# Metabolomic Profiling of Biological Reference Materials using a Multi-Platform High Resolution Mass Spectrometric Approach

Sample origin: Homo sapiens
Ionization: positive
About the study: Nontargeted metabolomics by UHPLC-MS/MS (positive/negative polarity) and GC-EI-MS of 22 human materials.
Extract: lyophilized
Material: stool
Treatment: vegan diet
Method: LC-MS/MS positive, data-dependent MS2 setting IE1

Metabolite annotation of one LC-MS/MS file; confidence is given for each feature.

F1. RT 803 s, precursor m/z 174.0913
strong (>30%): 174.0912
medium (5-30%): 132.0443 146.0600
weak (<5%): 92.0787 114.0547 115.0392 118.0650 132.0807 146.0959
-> Ion formula C11H12NO+; adduct and structure open. Estimated probability 0.99.
Peak assignments: 118.0650: C8H8N+; 132.0443: C8H6NO+; 132.0807: C9H10N+; 146.0600: C9H8NO+; 146.0959: C10H12N+; 174.0912: precursor
Possible structures for C11H13NO2 [M+H-H2O]+ (probability): 0.08 3-hydroxy-3-propyl-1H-indol-2-one, CCCC1(O)C(=O)Nc2ccccc21; 0.04 3-(2-hydroxypropyl)-1H-indol-5-ol, CC(O)Cc1c[nH]c2ccc(O)cc12; 0.88 not listed

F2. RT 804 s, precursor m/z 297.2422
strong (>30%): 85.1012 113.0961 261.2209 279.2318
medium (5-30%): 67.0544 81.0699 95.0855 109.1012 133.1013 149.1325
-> Ion C18H33O3+, likely [M+H]+ of C18H32O3; structure open. Likely class: Fatty Acyls. Estimated probability 0.70.
Peak assignments: 67.0544: C5H7+; 81.0699: C6H9+; 85.1012: C6H13+; 95.0855: C7H11+; 109.1012: C8H13+; 113.0961: C7H13O+; 133.1013: C10H13+; 149.1325: C11H17+; 261.2209: C18H29O+; 279.2318: C18H31O2+

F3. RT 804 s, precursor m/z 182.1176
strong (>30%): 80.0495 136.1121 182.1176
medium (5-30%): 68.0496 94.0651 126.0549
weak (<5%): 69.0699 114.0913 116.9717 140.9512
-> Ion C10H16NO2+, likely [M+H]+ of C10H15NO2; structure open. Likely class: Carboxylic acids and derivatives. Estimated probability 0.96.
Peak assignments: 68.0496: C4H6N+; 80.0495: C5H6N+; 94.0651: C6H8N+; 126.0549: C6H8NO2+; 136.1121: C9H14N+; 182.1176: precursor
Possible structures for C10H15NO2 [M+H]+ (probability): 0.24 4-methyl-2-(1h-pyrrol-1-yl)pentanoic acid, CC(C)CC(C(=O)O)n1cccc1; 0.06 3-methyl-2-pyrrol-1-ylpentanoic acid, CCC(C)C(C(=O)O)n1cccc1; 0.70 not listed

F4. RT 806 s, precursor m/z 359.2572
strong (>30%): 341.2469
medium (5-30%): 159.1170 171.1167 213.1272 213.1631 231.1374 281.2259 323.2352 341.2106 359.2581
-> Ion formula C23H35O3+; adduct and structure open. Likely class: Steroids and steroid derivatives. Estimated probability 1.00.
Peak assignments: 159.1170: C12H15+; 171.1167: C13H15+; 213.1272: C15H17O+; 213.1631: C16H21+; 231.1374: C15H19O2+; 281.2259: C21H29+; 341.2469: C23H33O2+; 359.2581: precursor

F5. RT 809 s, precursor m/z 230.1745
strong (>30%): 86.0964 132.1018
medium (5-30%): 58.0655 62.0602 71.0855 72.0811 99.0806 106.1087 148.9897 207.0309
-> Ion C12H24NO3+, likely [M+H]+ of C12H23NO3; structure open. Likely class: Carboxylic acids and derivatives. Estimated probability 0.94.
Peak assignments: 58.0655: C3H8N+; 62.0602: C2H8NO+; 71.0855: C5H11+; 72.0811: C4H10N+; 86.0964: C5H12N+; 99.0806: C6H11O+; 132.1018: C6H14NO2+

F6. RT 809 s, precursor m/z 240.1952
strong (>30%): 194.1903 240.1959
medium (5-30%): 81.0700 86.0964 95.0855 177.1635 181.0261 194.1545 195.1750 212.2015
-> Ion formula C14H26NO2+; adduct and structure open. Estimated probability 1.00.
Peak assignments: 81.0700: C6H9+; 86.0964: C5H12N+; 95.0855: C7H11+; 177.1635: C13H21+; 194.1545: C12H20NO+; 194.1903: C13H24N+; 195.1750: C13H23O+; 212.2015: C13H26NO+; 240.1959: precursor
Possible structures (probability): 0.11 14-amino-14-oxotetradecanoic acid, NC(=O)CCCCCCCCCCCCC(=O)O as [M+H-H2O]+ (in silico); 0.09 azacyclopentadecane-2,15-dione, O=C1CCCCCCCCCCCCC(=O)N1 as [M+H]+; 0.05 13-cyanotridecanoic acid, N#CCCCCCCCCCCCCC(=O)O as [M+H]+; 0.75 not listed

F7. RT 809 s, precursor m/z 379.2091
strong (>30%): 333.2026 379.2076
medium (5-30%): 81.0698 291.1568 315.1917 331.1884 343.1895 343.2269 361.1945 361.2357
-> Ion formula C19H32NaO6+; adduct and structure open. Estimated probability 0.94.
Peak assignments: 81.0698: C6H9+; 291.1568: C15H24NaO4+; 331.1884: C18H28NaO4+; 333.2026: C18H30NaO4+; 379.2076: precursor

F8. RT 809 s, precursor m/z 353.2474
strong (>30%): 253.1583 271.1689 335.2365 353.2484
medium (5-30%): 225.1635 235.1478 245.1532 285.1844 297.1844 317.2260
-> Ion formula C24H33O2+; adduct and structure open. Likely class: Steroids and steroid derivatives. Estimated probability 0.99.
Peak assignments: 225.1635: C17H21+; 235.1478: C18H19+; 245.1532: C16H21O2+; 253.1583: C18H21O+; 271.1689: C18H23O2+; 285.1844: C19H25O2+; 297.1844: C20H25O2+; 317.2260: C24H29+; 335.2365: C24H31O+; 353.2484: precursor

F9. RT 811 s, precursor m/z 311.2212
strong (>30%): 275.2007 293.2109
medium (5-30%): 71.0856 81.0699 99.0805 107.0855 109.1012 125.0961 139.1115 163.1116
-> Level 3: related to FA 18:2;O, with +O -H2 (+13.9793 Da). Ion C18H31O4+, neutral C18H30O4. The scaffold is a hypothesis.
Peak assignments: 81.0699: C6H9+; 99.0805: C6H11O+; 107.0855: C8H11+; 109.1012: C8H13+; 139.1115: C9H15O+; 163.1116: C11H15O+; 275.2007: C18H27O2+; 293.2109: C18H29O3+

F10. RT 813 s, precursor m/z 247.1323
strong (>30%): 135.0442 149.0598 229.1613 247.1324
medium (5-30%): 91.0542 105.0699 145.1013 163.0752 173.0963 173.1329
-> Ion formula C15H19O3+; adduct and structure open. Estimated probability 1.00.
Peak assignments: 91.0542: C7H7+; 105.0699: C8H9+; 135.0442: C8H7O2+; 145.1013: C11H13+; 149.0598: C9H9O2+; 163.0752: C10H11O2+; 173.0963: C12H13O+; 173.1329: C13H17+; 247.1324: precursor

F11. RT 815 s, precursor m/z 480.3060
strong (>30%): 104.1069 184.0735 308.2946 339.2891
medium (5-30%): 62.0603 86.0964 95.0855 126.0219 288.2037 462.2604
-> Ion formula C23H47NO7P+; adduct and structure open. Likely class: Glycerophospholipids. Estimated probability 1.00.
Peak assignments: 62.0603: C2H8NO+; 86.0964: C5H12N+; 95.0855: C7H11+; 104.1069: C5H14NO+; 184.0735: C5H15NO4P+; 308.2946: C20H38NO+; 339.2891: C21H39O3+

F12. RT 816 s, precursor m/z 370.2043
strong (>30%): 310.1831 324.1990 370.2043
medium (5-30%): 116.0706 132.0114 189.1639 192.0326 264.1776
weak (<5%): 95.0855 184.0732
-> Ion C19H32NO4S+, likely [M+H]+ of C19H31NO4S; structure open. Likely class: Carboxylic acids and derivatives. Estimated probability 0.87.
Peak assignments: 95.0855: C7H11+; 116.0706: C5H10NO2+; 132.0114: C4H6NO2S+; 189.1639: C14H21+; 192.0326: C6H10NO4S+; 264.1776: C16H26NS+; 310.1831: C17H28NO2S+; 324.1990: C18H30NO2S+; 370.2043: precursor

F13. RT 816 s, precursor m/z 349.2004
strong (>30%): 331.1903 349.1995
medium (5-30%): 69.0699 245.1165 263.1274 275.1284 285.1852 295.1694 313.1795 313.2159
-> Ion formula C20H29O5+; adduct and structure open. Estimated probability 0.99.
Peak assignments: 69.0699: C5H9+; 245.1165: C15H17O3+; 263.1274: C15H19O4+; 275.1284: C16H19O4+; 285.1852: C19H25O2+; 295.1694: C20H23O2+; 313.1795: C20H25O3+; 331.1903: C20H27O4+; 349.1995: precursor

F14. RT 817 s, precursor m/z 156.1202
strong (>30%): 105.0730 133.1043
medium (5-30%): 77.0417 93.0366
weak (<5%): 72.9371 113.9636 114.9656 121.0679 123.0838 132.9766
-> Unassigned.

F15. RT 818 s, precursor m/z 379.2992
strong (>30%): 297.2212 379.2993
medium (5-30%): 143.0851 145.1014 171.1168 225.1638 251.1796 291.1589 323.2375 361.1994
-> Ion formula C27H39O+; adduct and structure open. Likely class: Steroids and steroid derivatives. Estimated probability 1.00.
Peak assignments: 143.0851: C11H11+; 145.1014: C11H13+; 171.1168: C13H15+; 225.1638: C17H21+; 251.1796: C19H23+; 297.2212: C21H29O+; 323.2375: C23H31O+; 379.2993: precursor

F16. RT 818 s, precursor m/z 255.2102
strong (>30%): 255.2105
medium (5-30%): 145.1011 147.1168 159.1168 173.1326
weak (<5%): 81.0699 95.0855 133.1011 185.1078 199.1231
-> Ion formula C19H27+; adduct and structure open. Likely class: Steroids and steroid derivatives. Estimated probability 1.00.
Peak assignments: 81.0699: C6H9+; 95.0855: C7H11+; 133.1011: C10H13+; 145.1011: C11H13+; 147.1168: C11H15+; 159.1168: C12H15+; 173.1326: C13H17+; 255.2105: precursor

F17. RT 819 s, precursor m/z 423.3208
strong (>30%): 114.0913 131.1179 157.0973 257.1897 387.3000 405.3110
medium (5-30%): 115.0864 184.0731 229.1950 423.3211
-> Ion C24H43N2O4+, likely [M+H]+ of C24H42N2O4; structure open. Estimated probability 0.86.
Peak assignments: 114.0913: C6H12NO+; 115.0864: C5H11N2O+; 131.1179: C6H15N2O+; 157.0973: C7H13N2O2+; 184.0731: C9H12O4+•; 229.1950: C17H25+; 387.3000: C24H39N2O2+; 405.3110: C24H41N2O3+; 423.3211: precursor

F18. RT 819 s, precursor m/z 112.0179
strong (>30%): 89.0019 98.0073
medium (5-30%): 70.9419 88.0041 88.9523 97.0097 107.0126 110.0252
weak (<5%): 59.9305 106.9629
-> Unassigned.

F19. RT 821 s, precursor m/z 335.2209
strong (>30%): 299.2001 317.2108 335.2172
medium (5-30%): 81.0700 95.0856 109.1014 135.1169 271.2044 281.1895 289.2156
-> Unknown.

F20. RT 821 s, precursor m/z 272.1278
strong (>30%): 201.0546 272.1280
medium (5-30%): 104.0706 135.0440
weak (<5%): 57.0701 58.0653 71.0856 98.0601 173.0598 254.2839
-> C16H17NO3, [M+H]+: Piperyline or an isomer (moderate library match). C1CCCN1C(=O)C=CC=Cc1ccc2c(c1)OCO2. (Organoheterocyclic compounds > Benzodioxoles).
Peak assignments: 98.0601: C5H8NO+; 135.0440: C8H7O2+; 173.0598: C11H9O2+; 201.0546: C12H9O3+; 272.1280: precursor

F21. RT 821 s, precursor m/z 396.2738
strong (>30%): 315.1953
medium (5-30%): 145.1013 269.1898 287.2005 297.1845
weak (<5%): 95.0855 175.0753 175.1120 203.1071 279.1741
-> Ion formula C22H38NO5+; adduct and structure open. Estimated probability 0.98.
Peak assignments: 145.1013: C11H13+; 269.1898: C19H25O+; 287.2005: C19H27O2+; 297.1845: C20H25O2+; 315.1953: C20H27O3+

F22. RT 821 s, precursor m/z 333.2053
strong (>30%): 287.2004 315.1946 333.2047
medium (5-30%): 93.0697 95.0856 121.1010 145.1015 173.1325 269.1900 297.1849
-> Ion C20H29O4+, likely [M+H]+ of C20H28O4; structure open. Estimated probability 0.88.
Peak assignments: 93.0697: C7H9+; 95.0856: C7H11+; 121.1010: C9H13+; 145.1015: C11H13+; 173.1325: C13H17+; 269.1900: C19H25O+; 287.2004: C19H27O2+; 297.1849: C20H25O2+; 315.1946: C20H27O3+; 333.2047: precursor

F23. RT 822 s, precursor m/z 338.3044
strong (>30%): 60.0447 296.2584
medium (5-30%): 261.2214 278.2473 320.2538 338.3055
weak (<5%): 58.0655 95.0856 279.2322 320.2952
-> Tentative composition C21H40NO2+. Estimated probability 0.68.
Peak assignments: 60.0447: C2H6NO+; 261.2214: C18H29O+; 278.2473: C18H32NO+; 296.2584: C18H34NO2+; 320.2952: C21H38NO+; 338.3055: precursor

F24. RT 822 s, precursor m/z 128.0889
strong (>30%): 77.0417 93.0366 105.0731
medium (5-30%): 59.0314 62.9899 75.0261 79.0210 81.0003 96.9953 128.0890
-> Not annotated.

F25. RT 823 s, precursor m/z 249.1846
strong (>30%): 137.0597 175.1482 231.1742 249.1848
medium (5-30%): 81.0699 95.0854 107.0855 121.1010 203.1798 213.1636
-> Ion formula C16H25O2+; adduct and structure open. Estimated probability 1.00.
Peak assignments: 81.0699: C6H9+; 95.0854: C7H11+; 107.0855: C8H11+; 121.1010: C9H13+; 137.0597: C8H9O2+; 175.1482: C13H19+; 203.1798: C15H23+; 213.1636: C16H21+; 231.1742: C16H23O+; 249.1848: precursor

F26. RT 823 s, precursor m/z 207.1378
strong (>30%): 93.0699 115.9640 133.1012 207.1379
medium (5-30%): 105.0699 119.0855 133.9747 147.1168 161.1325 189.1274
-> Ion formula C13H19O2+; adduct and structure open. Estimated probability 1.00.
Peak assignments: 93.0699: C7H9+; 105.0699: C8H9+; 119.0855: C9H11+; 133.1012: C10H13+; 147.1168: C11H15+; 161.1325: C12H17+; 189.1274: C13H17O+; 207.1379: precursor

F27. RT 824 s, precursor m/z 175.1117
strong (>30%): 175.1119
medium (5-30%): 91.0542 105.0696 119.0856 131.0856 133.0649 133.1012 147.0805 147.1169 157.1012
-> Ion formula C12H15O+; adduct and structure open. Estimated probability 1.00.
Peak assignments: 91.0542: C7H7+; 105.0696: C8H9+; 119.0856: C9H11+; 131.0856: C10H11+; 133.0649: C9H9O+; 133.1012: C10H13+; 147.0805: C10H11O+; 147.1169: C11H15+; 157.1012: C12H13+; 175.1119: precursor

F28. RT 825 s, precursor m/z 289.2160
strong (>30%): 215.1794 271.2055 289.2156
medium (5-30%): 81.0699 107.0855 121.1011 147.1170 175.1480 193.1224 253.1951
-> Ion formula C19H29O2+; adduct and structure open. Estimated probability 1.00.
Peak assignments: 81.0699: C6H9+; 107.0855: C8H11+; 121.1011: C9H13+; 147.1170: C11H15+; 175.1480: C13H19+; 193.1224: C12H17O2+; 215.1794: C16H23+; 253.1951: C19H25+; 271.2055: C19H27O+; 289.2156: precursor

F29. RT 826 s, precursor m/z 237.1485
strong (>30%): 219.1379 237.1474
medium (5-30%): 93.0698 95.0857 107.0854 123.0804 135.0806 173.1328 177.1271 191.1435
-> Ion C14H21O3+, likely [M+H]+ of C14H20O3; structure open. Estimated probability 0.73.
Peak assignments: 93.0698: C7H9+; 95.0857: C7H11+; 107.0854: C8H11+; 123.0804: C8H11O+; 135.0806: C9H11O+; 173.1328: C13H17+; 177.1271: C12H17O+; 191.1435: C13H19O+; 219.1379: C14H19O2+; 237.1474: precursor

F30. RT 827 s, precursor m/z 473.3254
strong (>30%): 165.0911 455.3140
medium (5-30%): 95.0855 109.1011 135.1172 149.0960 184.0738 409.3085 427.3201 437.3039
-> Ion formula C29H45O5+; adduct and structure open. Estimated probability 0.99.
Peak assignments: 95.0855: C7H11+; 109.1011: C8H13+; 135.1172: C10H15+; 149.0960: C10H13O+; 165.0911: C10H13O2+; 184.0738: C9H12O4+•; 409.3085: C28H41O2+; 427.3201: C28H43O3+; 437.3039: C29H41O3+; 455.3140: C29H43O4+

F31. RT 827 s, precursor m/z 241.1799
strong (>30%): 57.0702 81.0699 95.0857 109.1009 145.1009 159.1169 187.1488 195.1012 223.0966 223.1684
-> Ion formula C14H25O3+; adduct and structure open. Estimated probability 0.97.
Peak assignments: 57.0702: C4H9+; 81.0699: C6H9+; 95.0857: C7H11+; 109.1009: C8H13+; 145.1009: C11H13+; 159.1169: C12H15+; 187.1488: C14H19+; 223.1684: C14H23O2+

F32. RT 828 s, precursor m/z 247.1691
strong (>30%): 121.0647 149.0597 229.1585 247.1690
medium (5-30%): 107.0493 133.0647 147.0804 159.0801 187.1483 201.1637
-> Ion formula C16H23O2+; adduct and structure open. Estimated probability 1.00.
Peak assignments: 107.0493: C7H7O+; 121.0647: C8H9O+; 133.0647: C9H9O+; 147.0804: C10H11O+; 149.0597: C9H9O2+; 159.0801: C11H11O+; 187.1483: C14H19+; 201.1637: C15H21+; 229.1585: C16H21O+; 247.1690: precursor

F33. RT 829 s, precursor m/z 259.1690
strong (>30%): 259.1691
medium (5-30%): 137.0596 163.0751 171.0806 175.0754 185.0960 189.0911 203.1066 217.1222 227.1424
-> Ion formula C17H23O2+; adduct and structure open. Estimated probability 1.00.
Peak assignments: 137.0596: C8H9O2+; 163.0751: C10H11O2+; 171.0806: C12H11O+; 175.0754: C11H11O2+; 185.0960: C13H13O+; 189.0911: C12H13O2+; 203.1066: C13H15O2+; 217.1222: C14H17O2+; 227.1424: C16H19O+; 259.1691: precursor

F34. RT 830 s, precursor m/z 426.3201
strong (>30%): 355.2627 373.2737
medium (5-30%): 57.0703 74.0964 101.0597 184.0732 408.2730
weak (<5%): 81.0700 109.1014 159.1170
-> Ion formula C24H44NO5+; adduct and structure open. Likely class: Steroids and steroid derivatives. Estimated probability 1.00.
Peak assignments: 57.0703: C4H9+; 81.0700: C6H9+; 101.0597: C5H9O2+; 109.1014: C8H13+; 159.1170: C12H15+; 184.0732: C9H12O4+•; 355.2627: C24H35O2+; 373.2737: C24H37O3+

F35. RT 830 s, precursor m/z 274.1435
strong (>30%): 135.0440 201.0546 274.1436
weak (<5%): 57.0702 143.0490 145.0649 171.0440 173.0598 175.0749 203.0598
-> Neutral formula C16H19NO3 ([M+H]+); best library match Piperlonguminine, SMILES CC(C)CNC(=O)C=CC=Cc1ccc2c(c1)OCO2. (Organoheterocyclic compounds > Benzodioxoles).
Peak assignments: 57.0702: C4H9+ (piece *CC(C)C); 135.0440: C8H7O2+; 143.0490: C10H7O+; 145.0649: C10H9O+; 171.0440: C11H7O2+; 173.0598: C11H9O2+ (piece *C=CC=Cc1ccc2c(c1)OCO2); 175.0749: C11H11O2+ (piece *C=CC=Cc1ccc2c(c1)OCO2); 201.0546: C12H9O3+ (piece *C(=O)C=CC=Cc1ccc2c(c1)OCO2); 274.1436: precursor

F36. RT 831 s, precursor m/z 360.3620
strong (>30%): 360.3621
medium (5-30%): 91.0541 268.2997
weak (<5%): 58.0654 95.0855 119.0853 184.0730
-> Ion formula C25H46N+; adduct and structure open. Likely class: Benzene and substituted derivatives. Estimated probability 1.00.
Peak assignments: 58.0654: C3H8N+; 91.0541: C7H7+; 95.0855: C7H11+; 119.0853: C9H11+; 268.2997: C18H38N+; 360.3621: precursor

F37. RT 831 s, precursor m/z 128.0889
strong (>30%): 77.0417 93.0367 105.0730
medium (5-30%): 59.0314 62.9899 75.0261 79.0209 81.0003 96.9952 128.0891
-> Unknown.

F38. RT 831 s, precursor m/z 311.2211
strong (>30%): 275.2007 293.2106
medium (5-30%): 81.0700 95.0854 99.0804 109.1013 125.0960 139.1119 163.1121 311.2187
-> Ion formula C18H31O4+; adduct and structure open. Estimated probability 1.00.
Peak assignments: 81.0700: C6H9+; 95.0854: C7H11+; 99.0804: C6H11O+; 109.1013: C8H13+; 125.0960: C8H13O+; 139.1119: C9H15O+; 163.1121: C11H15O+; 275.2007: C18H27O2+; 293.2106: C18H29O3+; 311.2187: precursor
